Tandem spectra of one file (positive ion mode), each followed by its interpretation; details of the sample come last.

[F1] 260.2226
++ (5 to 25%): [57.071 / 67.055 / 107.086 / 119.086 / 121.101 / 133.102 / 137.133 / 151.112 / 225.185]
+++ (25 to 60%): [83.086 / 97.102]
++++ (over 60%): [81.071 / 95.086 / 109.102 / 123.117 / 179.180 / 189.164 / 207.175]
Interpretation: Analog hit: Nephrosteranic acid | CCCCCCCCCCCC1OC(=O)C(C)C1C(=O)O | [M+NH4]+ | delta -56.0262 | -C3H4O. Formula C14H26O3, [M+NH4]+. The link is tentative. Eluted at 17.0 min.
Fragment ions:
- 57.071 C4H9+
- 67.055 C5H7+ loss of C9H23NO3
- 81.071 C6H9+ loss of C8H21NO3
- 83.086 C6H11+ loss of C8H19NO3
- 95.086 C7H11+ loss of C7H19NO3
- 97.102 C7H13+ loss of C7H17NO3
- 107.086 C8H11+ loss of C6H19NO3
- 109.102 C8H13+ loss of C6H17NO3
- 119.086 C9H11+ loss of C5H19NO3
- 121.101 C9H13+ loss of C5H17NO3
- 123.117 C9H15+ loss of C5H15NO3
- 133.102 C10H13+ loss of C4H17NO3
- 137.133 C10H17+ loss of C4H13NO3
- 179.180 C13H23+ loss of CH7NO3
- 189.164 C14H21+ loss of H9NO3
- 207.175 C14H23O+ loss of 2 H2O + NH3
- 225.185 C14H25O2+ loss of H2O + NH3

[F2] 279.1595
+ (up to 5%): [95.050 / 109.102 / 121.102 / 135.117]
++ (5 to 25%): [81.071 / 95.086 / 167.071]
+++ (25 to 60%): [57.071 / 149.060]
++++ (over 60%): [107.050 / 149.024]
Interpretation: C16H23O4+; most likely C16H22O4 as [M+H]+. No structure assigned. Eluted at 17.0 min.
Fragment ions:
- 57.071 C4H9+
- 81.071 C6H9+ loss of C10H14O4
- 95.050 C6H7O+ loss of C10H16O3
- 95.086 C7H11+ loss of C9H12O4
- 107.050 C7H7O+ loss of C9H16O3
- 109.102 C8H13+ loss of C8H10O4
- 121.102 C9H13+ loss of C7H10O4
- 135.117 C10H15+ loss of C6H8O4
- 149.024 C8H5O3+ loss of C8H18O
- 149.060 C9H9O2+ loss of C7H14O2
- 167.071 C9H11O3+ loss of C7H12O

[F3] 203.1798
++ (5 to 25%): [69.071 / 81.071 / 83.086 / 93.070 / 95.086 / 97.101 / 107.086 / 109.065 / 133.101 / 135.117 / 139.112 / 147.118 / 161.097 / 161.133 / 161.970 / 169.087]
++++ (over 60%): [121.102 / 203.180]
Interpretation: Composition C15H23+; not identified further. Eluted at 17.0 min.
Fragment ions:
- 69.071 C5H9+ loss of C10H14
- 81.071 C6H9+ loss of C9H14
- 83.086 C6H11+ loss of C9H12
- 93.070 C7H9+ loss of C8H14
- 95.086 C7H11+ loss of C8H12
- 97.101 C7H13+ loss of C8H10
- 107.086 C8H11+ loss of C7H12
- 121.102 C9H13+ loss of C6H10
- 133.101 C10H13+ loss of C5H10
- 135.117 C10H15+ loss of C5H8
- 147.118 C11H15+ loss of C4H8
- 161.133 C12H17+ loss of C3H6
- 203.180 C15H23+ (precursor)

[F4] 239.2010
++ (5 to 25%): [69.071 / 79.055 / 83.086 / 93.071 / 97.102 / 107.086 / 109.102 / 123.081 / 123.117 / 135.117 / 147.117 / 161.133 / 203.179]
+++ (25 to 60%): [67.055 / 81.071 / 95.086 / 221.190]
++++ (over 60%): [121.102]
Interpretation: C15H27O2+; most likely C15H26O2 as [M+H]+. No structure assigned. Eluted at 16.9 min.
Fragment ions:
- 67.055 C5H7+ loss of C10H20O2
- 69.071 C5H9+ loss of C10H18O2
- 79.055 C6H7+ loss of C9H20O2
- 81.071 C6H9+ loss of C9H18O2
- 83.086 C6H11+ loss of C9H16O2
- 93.071 C7H9+ loss of C8H18O2
- 95.086 C7H11+ loss of C8H16O2
- 97.102 C7H13+ loss of C8H14O2
- 107.086 C8H11+ loss of C7H16O2
- 109.102 C8H13+ loss of C7H14O2
- 121.102 C9H13+ loss of C6H14O2
- 123.081 C8H11O+ loss of C7H16O
- 123.117 C9H15+ loss of C6H12O2
- 135.117 C10H15+ loss of C5H12O2
- 161.133 C12H17+ loss of C3H10O2
- 203.179 C15H23+ loss of 2 H2O
- 221.190 C15H25O+ loss of H2O

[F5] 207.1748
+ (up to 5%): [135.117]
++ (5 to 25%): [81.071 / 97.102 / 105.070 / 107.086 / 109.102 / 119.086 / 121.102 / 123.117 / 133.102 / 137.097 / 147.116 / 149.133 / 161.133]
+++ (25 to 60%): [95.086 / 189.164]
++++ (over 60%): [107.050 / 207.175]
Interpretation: Composition C14H23O+; not identified further. Eluted at 17.0 min.
Fragment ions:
- 81.071 C6H9+ loss of C8H14O
- 95.086 C7H11+ loss of C7H12O
- 97.102 C7H13+ loss of C7H10O
- 105.070 C8H9+ loss of C6H14O
- 107.050 C7H7O+ loss of C7H16
- 107.086 C8H11+ loss of C6H12O
- 109.102 C8H13+ loss of C6H10O
- 119.086 C9H11+ loss of C5H12O
- 121.102 C9H13+ loss of C5H10O
- 123.117 C9H15+ loss of C5H8O
- 133.102 C10H13+ loss of C4H10O
- 135.117 C10H15+ loss of C4H8O
- 137.097 C9H13O+ loss of C5H10
- 149.133 C11H17+ loss of C3H6O
- 161.133 C12H17+ loss of C2H6O
- 189.164 C14H21+ loss of H2O
- 207.175 C14H23O+ (precursor)

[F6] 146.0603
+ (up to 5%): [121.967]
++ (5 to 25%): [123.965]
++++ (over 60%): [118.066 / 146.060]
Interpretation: Composition C9H8NO+; not identified further. Eluted at 16.9 min.
Fragment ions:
- 118.066 C8H8N+ loss of CO
- 146.060 C9H8NO+ (precursor)

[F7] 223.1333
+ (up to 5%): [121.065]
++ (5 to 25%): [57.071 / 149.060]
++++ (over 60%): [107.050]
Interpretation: C13H19O3+; most likely C13H18O3 as [M+H]+. No structure assigned. Eluted at 17.0 min.
Fragment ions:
- 57.071 C4H9+ loss of C9H10O3
- 107.050 C7H7O+ loss of C6H12O2
- 121.065 C8H9O+ loss of C5H10O2
- 149.060 C9H9O2+ loss of C4H10O
Candidates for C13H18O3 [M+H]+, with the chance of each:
- 2-methylpropyl 3-(4-hydroxyphenyl)propanoate, CC(C)COC(=O)CCc1ccc(O)cc1, p=19%
- other, p=81%

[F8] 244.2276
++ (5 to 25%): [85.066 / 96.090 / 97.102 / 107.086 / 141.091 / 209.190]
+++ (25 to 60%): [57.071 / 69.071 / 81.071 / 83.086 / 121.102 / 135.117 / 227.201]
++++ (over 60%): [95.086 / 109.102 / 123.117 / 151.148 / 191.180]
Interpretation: Composition C14H30NO2+; not identified further. Eluted at 16.9 min.
Fragment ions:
- 57.071 C4H9+ loss of C10H21NO2
- 69.071 C5H9+ loss of C9H21NO2
- 81.071 C6H9+ loss of C8H21NO2
- 83.086 C6H11+ loss of C8H19NO2
- 85.066 C5H9O+ loss of C9H21NO
- 95.086 C7H11+ loss of C7H19NO2
- 97.102 C7H13+ loss of C7H17NO2
- 107.086 C8H11+ loss of C6H19NO2
- 109.102 C8H13+ loss of C6H17NO2
- 121.102 C9H13+ loss of C5H17NO2
- 123.117 C9H15+ loss of C5H15NO2
- 151.148 C11H19+ loss of C3H11NO2
- 191.180 C14H23+ loss of 2 H2O + NH3
- 209.190 C14H25O+ loss of H2O + NH3
- 227.201 C14H27O2+ loss of NH3

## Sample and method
Source given for the study: C57BL/6
Mass spectrometer: Q-Exactive
Study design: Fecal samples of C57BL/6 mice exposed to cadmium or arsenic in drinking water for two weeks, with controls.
Method: nanoLC Q-Exactive positive DDA
Study: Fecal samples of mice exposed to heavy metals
